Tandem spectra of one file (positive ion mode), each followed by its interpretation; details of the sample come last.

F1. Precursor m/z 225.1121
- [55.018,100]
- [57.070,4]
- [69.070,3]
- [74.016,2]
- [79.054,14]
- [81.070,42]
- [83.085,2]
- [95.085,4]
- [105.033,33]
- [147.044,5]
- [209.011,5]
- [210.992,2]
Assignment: Ion formula C12H17O4+; adduct and structure open. Confidence 0.99. Retention 1198 s.
Fragment ions: 147.044 C9H7O2+; 105.033 C7H5O+; 81.070 C6H9+; 79.054 C6H7+; 57.070 C4H9+; 55.018 C3H3O+

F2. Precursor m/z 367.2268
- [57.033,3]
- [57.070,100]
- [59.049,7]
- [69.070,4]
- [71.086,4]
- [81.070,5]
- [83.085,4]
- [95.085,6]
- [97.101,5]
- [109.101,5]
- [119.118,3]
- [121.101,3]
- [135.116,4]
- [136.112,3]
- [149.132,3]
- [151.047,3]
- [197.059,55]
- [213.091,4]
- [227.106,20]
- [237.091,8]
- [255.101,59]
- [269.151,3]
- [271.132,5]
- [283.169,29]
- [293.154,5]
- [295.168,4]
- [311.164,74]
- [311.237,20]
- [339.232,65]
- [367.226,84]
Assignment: Ion formula C24H31O3+; adduct and structure open. Confidence 0.99. Retention 1199 s.
Fragment ions: 367.226 C24H31O3+ (precursor); 339.232 C23H31O2+; 311.237 C22H31O+; 311.164 C20H23O3+; 295.168 C20H23O2+; 283.169 C19H23O2+; 271.132 C17H19O3+; 255.101 C16H15O3+; 237.091 C16H13O2+; 227.106 C15H15O2+; 213.091 C14H13O2+; 197.059 C13H9O2+; 135.116 C10H15+; 109.101 C8H13+; 97.101 C7H13+; 95.085 C7H11+; 81.070 C6H9+; 71.086 C5H11+; 59.049 C3H7O+; 57.070 C4H9+

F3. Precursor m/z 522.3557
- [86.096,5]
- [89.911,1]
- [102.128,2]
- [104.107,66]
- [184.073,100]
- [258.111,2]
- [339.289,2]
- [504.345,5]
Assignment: Lipid: LPC 18:1 (C26H52NO7P, [M+H]+). Retention 1197 s.
Fragment ions: 504.345 C26H51NO6P+; 184.073 C5H15NO4P+; 104.107 C5H14NO+; 86.096 C5H12N+

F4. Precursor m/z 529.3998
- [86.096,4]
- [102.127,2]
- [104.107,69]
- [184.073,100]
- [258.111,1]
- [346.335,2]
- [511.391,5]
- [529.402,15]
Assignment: Level 4: C32H53N2O4+. Retention 1198 s.
Fragment ions: 529.402 C32H53N2O4+ (precursor); 184.073 C9H12O4+•; 104.107 C5H14NO+; 86.096 C5H12N+

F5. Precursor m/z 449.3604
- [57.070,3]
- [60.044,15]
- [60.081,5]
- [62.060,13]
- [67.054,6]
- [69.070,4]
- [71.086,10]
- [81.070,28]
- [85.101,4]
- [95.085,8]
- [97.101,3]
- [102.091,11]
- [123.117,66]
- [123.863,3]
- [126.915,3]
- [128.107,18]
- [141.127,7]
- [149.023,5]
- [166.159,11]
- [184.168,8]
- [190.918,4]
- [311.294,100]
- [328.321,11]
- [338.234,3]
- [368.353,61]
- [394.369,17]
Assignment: C26H50NaO4+; most likely C26H50O4 as [M+Na]+. No structure assigned. Class: Fatty Acyls. Another ion of the same compound would help confirm this. Confidence 0.91. Retention 1199 s.
Fragment ions: 311.294 C20H39O2+; 141.127 C9H17O+; 123.117 C9H15+; 95.085 C7H11+; 81.070 C6H9+; 71.086 C5H11+; 67.054 C5H7+

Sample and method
Organism: Homo sapiens
MS platform: Orbitrap Eclipse
Material: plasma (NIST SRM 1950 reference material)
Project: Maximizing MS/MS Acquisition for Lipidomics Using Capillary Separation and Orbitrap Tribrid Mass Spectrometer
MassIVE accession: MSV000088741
